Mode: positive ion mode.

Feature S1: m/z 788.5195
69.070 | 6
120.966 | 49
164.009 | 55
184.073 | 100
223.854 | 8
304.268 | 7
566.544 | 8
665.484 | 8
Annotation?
Ion formula C43H76NNaO8P+; adduct and structure open. Class: Glycerophospholipids. Estimated probability 0.93. Elutes at 9.1 min.
Assigned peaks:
  m/z 69.070 C5H9+
  m/z 164.009 C2H8NNaO4P+

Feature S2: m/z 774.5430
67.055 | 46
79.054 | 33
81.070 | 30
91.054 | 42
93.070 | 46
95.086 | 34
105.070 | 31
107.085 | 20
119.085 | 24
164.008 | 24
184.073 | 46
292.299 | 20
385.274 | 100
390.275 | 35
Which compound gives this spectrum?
Ion formula C45H77NO7P+; adduct and structure open. Class: Glycerophospholipids. Estimated probability 0.94. Elutes at 9.2 min.
Assigned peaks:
  m/z 67.055 C5H7+
  m/z 79.054 C6H7+
  m/z 81.070 C6H9+
  m/z 91.054 C7H7+
  m/z 93.070 C7H9+
  m/z 95.086 C7H11+
  m/z 105.070 C8H9+
  m/z 107.085 C8H11+
  m/z 119.085 C9H11+
  m/z 184.073 C5H15NO4P+
  m/z 385.274 C25H37O3+

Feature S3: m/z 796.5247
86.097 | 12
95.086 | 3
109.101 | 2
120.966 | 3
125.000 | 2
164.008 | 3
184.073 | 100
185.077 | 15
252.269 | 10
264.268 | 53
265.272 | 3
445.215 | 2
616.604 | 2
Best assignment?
Ion formula C45H76NNaO7P+; adduct and structure open. Class: Glycerophospholipids. Another ion of the same compound would help confirm this. Estimated probability 0.90. Elutes at 9.3 min.
Assigned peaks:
  m/z 86.097 C5H12N+
  m/z 252.269 C17H34N+
  m/z 264.268 C18H34N+

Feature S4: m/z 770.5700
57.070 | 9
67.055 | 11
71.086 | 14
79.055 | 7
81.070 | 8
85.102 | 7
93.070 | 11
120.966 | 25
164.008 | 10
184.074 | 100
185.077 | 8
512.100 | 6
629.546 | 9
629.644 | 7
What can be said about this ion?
Ion formula C43H81NO8P+; adduct and structure open. Class: Glycerophospholipids. Estimated probability 1.00. Elutes at 9.3 min.
Assigned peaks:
  m/z 57.070 C4H9+
  m/z 67.055 C5H7+
  m/z 71.086 C5H11+
  m/z 79.055 C6H7+
  m/z 81.070 C6H9+
  m/z 85.102 C6H13+
  m/z 93.070 C7H9+
  m/z 184.074 C5H15NO4P+

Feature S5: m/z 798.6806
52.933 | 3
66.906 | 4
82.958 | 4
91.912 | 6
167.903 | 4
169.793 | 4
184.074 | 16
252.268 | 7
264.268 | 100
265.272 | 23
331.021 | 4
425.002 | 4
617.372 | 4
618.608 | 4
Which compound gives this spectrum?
Level 3: HexCer 18:1;O2/23:0 | C47H91NO8 | [M+H]+. Elutes at 9.3 min.
Assigned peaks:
  m/z 252.268 C17H34N+
  m/z 264.268 C18H34N+

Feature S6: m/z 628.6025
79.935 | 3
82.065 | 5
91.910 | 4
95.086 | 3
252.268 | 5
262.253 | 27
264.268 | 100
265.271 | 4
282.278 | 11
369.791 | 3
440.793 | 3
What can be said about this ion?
Level 3: Cer 18:1;O2/24:2 | C42H79NO3 | [M+H-H2O]+. Double-bond positions are not determined. Elutes at 9.5 min.
Assigned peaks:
  m/z 82.065 C5H8N+
  m/z 252.268 C17H34N+
  m/z 262.253 C18H32N+
  m/z 264.268 C18H34N+
  m/z 282.278 C18H36NO+

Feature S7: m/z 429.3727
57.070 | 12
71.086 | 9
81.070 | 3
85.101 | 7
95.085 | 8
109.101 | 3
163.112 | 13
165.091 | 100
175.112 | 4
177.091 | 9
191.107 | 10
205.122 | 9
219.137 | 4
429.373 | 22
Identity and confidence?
Ion formula C29H49O2+; adduct and structure open. Class: Prenol lipids. Estimated probability 0.99. Elutes at 9.6 min.
Assigned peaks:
  m/z 57.070 C4H9+
  m/z 71.086 C5H11+
  m/z 85.101 C6H13+
  m/z 95.085 C7H11+
  m/z 163.112 C11H15O+
  m/z 165.091 C10H13O2+
  m/z 175.112 C12H15O+
  m/z 177.091 C11H13O2+
  m/z 191.107 C12H15O2+
  m/z 205.122 C13H17O2+
  m/z 429.373 precursor

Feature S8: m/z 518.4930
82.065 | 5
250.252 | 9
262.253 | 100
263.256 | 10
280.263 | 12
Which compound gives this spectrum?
Ion formula C34H64NO2+; adduct and structure open. Class: Sphingolipids. Estimated probability 1.00. Elutes at 9.9 min.
Assigned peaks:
  m/z 82.065 C5H8N+
  m/z 250.252 C17H32N+
  m/z 262.253 C18H32N+
  m/z 280.263 C18H34NO+

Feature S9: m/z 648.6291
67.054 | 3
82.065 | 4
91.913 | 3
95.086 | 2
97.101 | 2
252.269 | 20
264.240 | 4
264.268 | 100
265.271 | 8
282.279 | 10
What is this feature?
ceramide; Cer 18:1;O2/24:1; C42H81NO3; [M+H]+. Double-bond positions are not determined. Elutes at 10.1 min.
Assigned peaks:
  m/z 82.065 C5H8N+
  m/z 252.269 C17H34N+
  m/z 264.268 C18H34N+
  m/z 282.279 C18H36NO+

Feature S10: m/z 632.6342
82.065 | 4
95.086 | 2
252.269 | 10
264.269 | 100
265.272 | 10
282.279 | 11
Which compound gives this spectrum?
Head-group and chain ions give ceramide: Cer 18:1;O2/24:0, C42H83NO3, [M+H-H2O]+. Double-bond positions are not determined. Elutes at 10.2 min.
Assigned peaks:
  m/z 82.065 C5H8N+
  m/z 252.269 C17H34N+
  m/z 264.269 C18H34N+
  m/z 282.279 C18H36NO+

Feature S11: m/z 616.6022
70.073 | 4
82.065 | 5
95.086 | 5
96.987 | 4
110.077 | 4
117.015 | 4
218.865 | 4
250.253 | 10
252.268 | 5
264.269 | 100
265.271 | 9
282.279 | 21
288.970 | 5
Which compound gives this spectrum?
[M+H-H2O]+ of Cer 18:1;O2/23:1, C41H79NO3 (rule-based lipid annotation). Elutes at 10.3 min.
Assigned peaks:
  m/z 82.065 C5H8N+
  m/z 95.086 C7H11+
  m/z 250.253 C17H32N+
  m/z 264.269 C18H34N+
  m/z 282.279 C18H36NO+

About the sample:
Organism or sample type: Mus musculus
Acquired on: Q Exactive
Preparation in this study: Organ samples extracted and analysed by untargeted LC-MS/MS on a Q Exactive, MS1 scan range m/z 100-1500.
Material: lung
Sex: female
Dataset: ABX 3D Mouse Plates 22-28
Repository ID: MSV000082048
